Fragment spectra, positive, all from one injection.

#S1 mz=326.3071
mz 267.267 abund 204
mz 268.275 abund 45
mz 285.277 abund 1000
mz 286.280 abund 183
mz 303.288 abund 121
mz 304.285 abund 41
The ion is C20H40NO2+. Retention time: 0.8 min.
Annotated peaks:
- 285.277: C18H37O2+ loss of C2H3N
- 267.267: C18H35O+ loss of C2H5NO

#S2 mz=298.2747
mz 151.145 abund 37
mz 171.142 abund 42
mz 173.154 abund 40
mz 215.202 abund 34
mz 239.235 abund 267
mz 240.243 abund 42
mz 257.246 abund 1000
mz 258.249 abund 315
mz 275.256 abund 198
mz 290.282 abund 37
The ion is C18H36NO2+. Retention time: 0.8 min.
Annotated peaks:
- 257.246: C16H33O2+ loss of C2H3N
- 239.235: C16H31O+ loss of C2H5NO
- 173.154: C10H21O2+

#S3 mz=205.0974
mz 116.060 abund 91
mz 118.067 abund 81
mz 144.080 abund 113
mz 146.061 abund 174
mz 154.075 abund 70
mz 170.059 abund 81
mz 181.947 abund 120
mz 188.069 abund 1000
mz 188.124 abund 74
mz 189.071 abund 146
The ion is C11H13N2O2+. Retention time: 0.9 min.
Annotated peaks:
- 188.069: C11H10NO2+ loss of NH3
- 170.059: C11H8NO+ loss of H2O + NH3
- 146.061: C9H8NO+ loss of C2H5NO
- 144.080: C10H10N+ loss of CH3NO2
Structure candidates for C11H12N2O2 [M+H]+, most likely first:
- Tryptophan, NC(Cc1c[nH]c2ccccc12)C(=O)O 0.10
- none of these 0.90

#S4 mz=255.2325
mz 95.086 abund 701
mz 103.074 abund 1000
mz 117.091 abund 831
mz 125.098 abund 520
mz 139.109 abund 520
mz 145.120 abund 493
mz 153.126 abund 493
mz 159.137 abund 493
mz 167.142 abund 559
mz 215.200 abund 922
The ion is C16H31O2+. Retention time: 0.9 min.
Annotated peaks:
- 215.200: C13H27O2+ loss of C3H4
- 167.142: C11H19O+ loss of C5H12O
- 159.137: C9H19O2+ loss of C7H12
- 153.126: C10H17O+
- 145.120: C8H17O2+
- 117.091: C6H13O2+
- 103.074: C5H11O2+
- 95.086: C7H11+

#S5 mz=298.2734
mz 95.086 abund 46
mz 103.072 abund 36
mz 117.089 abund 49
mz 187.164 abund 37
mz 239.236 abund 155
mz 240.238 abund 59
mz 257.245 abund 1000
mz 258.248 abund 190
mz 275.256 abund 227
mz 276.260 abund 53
The ion is C18H36NO2+. Retention time: 1.3 min.
Annotated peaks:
- 257.245: C16H33O2+ loss of C2H3N
- 239.236: C16H31O+ loss of C2H5NO
- 117.089: C6H13O2+
- 95.086: C7H11+

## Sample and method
Organism or sample type: Homo sapiens
Mass spectrometer: maXis
Preparation in this study: Skin swab extracts analysed by LC-MS/MS on a Bruker maXis qTOF; reference samples (standards, microbial cultures) run in the same way.
Material: skin swab
Dataset: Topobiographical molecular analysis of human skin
